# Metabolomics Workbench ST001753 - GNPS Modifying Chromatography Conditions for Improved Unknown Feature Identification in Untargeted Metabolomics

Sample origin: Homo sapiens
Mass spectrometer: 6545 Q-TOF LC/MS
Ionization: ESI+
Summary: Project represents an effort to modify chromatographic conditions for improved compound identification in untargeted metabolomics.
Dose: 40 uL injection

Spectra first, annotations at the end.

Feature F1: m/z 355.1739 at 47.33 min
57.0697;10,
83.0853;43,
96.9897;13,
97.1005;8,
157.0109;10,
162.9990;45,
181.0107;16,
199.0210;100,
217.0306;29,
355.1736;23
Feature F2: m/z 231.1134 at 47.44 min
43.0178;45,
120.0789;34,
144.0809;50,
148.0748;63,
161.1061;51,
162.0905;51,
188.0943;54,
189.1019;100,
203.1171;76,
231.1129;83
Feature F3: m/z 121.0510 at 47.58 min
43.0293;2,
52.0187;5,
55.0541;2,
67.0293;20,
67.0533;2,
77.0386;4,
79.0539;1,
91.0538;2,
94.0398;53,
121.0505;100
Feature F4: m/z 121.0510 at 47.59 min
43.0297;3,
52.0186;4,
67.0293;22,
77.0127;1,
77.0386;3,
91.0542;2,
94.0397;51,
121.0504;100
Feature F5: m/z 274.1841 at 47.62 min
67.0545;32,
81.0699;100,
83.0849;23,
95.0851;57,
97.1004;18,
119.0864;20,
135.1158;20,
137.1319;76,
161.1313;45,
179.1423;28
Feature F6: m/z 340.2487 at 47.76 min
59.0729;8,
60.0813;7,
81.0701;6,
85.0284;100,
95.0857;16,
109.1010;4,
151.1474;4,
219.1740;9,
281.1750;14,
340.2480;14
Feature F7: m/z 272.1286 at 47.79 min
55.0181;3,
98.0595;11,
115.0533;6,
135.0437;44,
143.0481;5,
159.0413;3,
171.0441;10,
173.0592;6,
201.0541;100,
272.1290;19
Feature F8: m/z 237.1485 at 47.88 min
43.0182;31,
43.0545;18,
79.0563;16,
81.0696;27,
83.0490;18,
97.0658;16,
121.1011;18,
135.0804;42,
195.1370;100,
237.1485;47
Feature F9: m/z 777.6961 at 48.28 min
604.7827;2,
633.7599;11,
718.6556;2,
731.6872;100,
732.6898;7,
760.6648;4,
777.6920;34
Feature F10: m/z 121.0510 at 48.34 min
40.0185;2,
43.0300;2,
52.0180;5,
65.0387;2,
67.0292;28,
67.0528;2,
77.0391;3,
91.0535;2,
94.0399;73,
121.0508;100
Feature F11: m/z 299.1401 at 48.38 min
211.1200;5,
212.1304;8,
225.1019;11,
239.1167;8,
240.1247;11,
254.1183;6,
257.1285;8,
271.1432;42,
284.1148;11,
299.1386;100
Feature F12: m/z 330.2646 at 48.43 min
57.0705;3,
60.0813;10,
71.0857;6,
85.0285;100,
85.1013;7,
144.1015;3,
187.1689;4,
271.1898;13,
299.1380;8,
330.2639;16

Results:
F1 (355.1739): Ion C16H28NaO7+, likely [M+Na]+ of C16H28O7; structure open. Class: Organooxygen compounds. Confidence 0.99.
Assigned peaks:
57.0697 = C4H9+
83.0853 = C6H11+
96.9897 = C2H2NaO3+
97.1005 = C7H13+
157.0109 = C4H6NaO5+
181.0107 = C6H6NaO5+
199.0210 = C6H8NaO6+
217.0306 = C6H10NaO7+
355.1736 = C16H28NaO7+ precursor
Possible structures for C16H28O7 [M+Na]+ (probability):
CC1CCC(C(C)C)C(OC2OC(C(=O)O)C(O)C(O)C2O)C1 42%
other 58%
F2 (231.1134): The ion is C13H15N2O2+.
Assigned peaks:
43.0178 = C2H3O+
144.0809 = C10H10N+
148.0748 = C9H10NO+
162.0905 = C10H12NO+
188.0943 = C11H12N2O+•
189.1019 = C11H13N2O+
203.1171 = C12H15N2O+
231.1129 = C13H15N2O2+ precursor
F3 (121.0510): [M+H]+, C5H4N4, c1ncc2nc[nH]c2n1, Purine [level 2].
Assigned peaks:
52.0187 = C3H2N+
67.0293 = C3H3N2+
94.0398 = C4H4N3+
121.0505 = C5H5N4+ precursor
F4 (121.0510): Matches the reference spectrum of Purine. Formula C5H4N4, ion [M+H]+, structure c1ncc2nc[nH]c2n1. Class: Organoheterocyclic compounds / Imidazopyrimidines.
Assigned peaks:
52.0186 = C3H2N+
67.0293 = C3H3N2+
77.0127 = C4HN2+
94.0397 = C4H4N3+
121.0504 = C5H5N4+ precursor
F5 (274.1841): The ion is C14H28NO2S+. Confidence 0.96.
Assigned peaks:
67.0545 = C5H7+
81.0699 = C6H9+
83.0849 = C6H11+
95.0851 = C7H11+
97.1004 = C7H13+
119.0864 = C9H11+
135.1158 = C10H15+
137.1319 = C10H17+
161.1313 = C12H17+
179.1423 = C12H19O+
F6 (340.2487): acylcarnitine; CAR 12:2; C19H33NO4; [M+H]+. The chain is known only by its carbons and double bonds.
Assigned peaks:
60.0813 = C3H10N+
81.0701 = C6H9+
85.0284 = C4H5O2+
95.0857 = C7H11+
109.1010 = C8H13+
151.1474 = C11H19+
219.1740 = C15H23O+
281.1750 = C16H25O4+
340.2480 = C19H34NO4+ precursor
F7 (272.1286): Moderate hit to Piperyline, O=C(C=CC=Cc1ccc2c(c1)OCO2)N1CCCC1; C16H17NO3 as [M+H]+. The formula is firmer than the structure. Belongs to Organoheterocyclic compounds > Benzodioxoles.
Assigned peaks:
98.0595 = C5H8NO+
115.0533 = C9H7+
135.0437 = C8H7O2+
143.0481 = C10H7O+
171.0441 = C11H7O2+
173.0592 = C11H9O2+
201.0541 = C12H9O3+
272.1290 = C16H18NO3+ precursor
F8 (237.1485): The ion is C14H21O3+.
Assigned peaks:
43.0182 = C2H3O+
43.0545 = C3H7+
81.0696 = C6H9+
83.0490 = C5H7O+
121.1011 = C9H13+
135.0804 = C9H11O+
195.1370 = C12H19O2+
237.1485 = C14H21O3+ precursor
Possible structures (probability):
(2-hex-5-en-2-yl-3-oxocyclohexen-1-yl) acetate, C=CCCC(C)C1=C(OC(C)=O)CCCC1=O as [M+H]+ 5%
merulin A, CC1(C)CCC(=O)C2(C)OOC3CC12CCC3O as [M+H-H2O]+ 4%
Terrefuranone, CCC=CC=CC1(C)OC(CC(C)O)=CC1=O as [M+H]+ 3%
CC1(C)CCC(=O)C(C)(O)C12CC=C(C=O)C2 as [M+H]+ 3%
other 85%
F9 (777.6961): The ion is C47H94NaO6+. Class: Carboxylic acids and derivatives.
Assigned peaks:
731.6872 = C46H92NaO4+
777.6920 = C47H94NaO6+ precursor
F10 (121.0510): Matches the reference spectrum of Purine. Formula C5H4N4, ion [M+H]+, structure c1ncc2nc[nH]c2n1.
Assigned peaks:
40.0185 = C2H2N+
52.0180 = C3H2N+
67.0292 = C3H3N2+
94.0399 = C4H4N3+
121.0508 = C5H5N4+ precursor
F11 (299.1401): C17H19N2O3+ fits the precursor and fragments; [M+H]+ of C17H18N2O3. Structure not assigned.
Assigned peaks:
212.1304 = C14H16N2+•
225.1019 = C14H13N2O+
239.1167 = C15H15N2O+
240.1247 = C15H16N2O+•
254.1183 = C16H16NO2+
257.1285 = C15H17N2O2+
271.1432 = C16H19N2O2+
284.1148 = C16H16N2O3+•
299.1386 = C17H19N2O3+ precursor
F12 (330.2646): Fragments are those of a acylcarnitine. Mass fits CAR 11:0, C18H35NO4, as [M+H]+.
Assigned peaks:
60.0813 = C3H10N+
71.0857 = C5H11+
85.0285 = C4H5O2+
85.1013 = C6H13+
271.1898 = C15H27O4+
330.2639 = C18H36NO4+ precursor
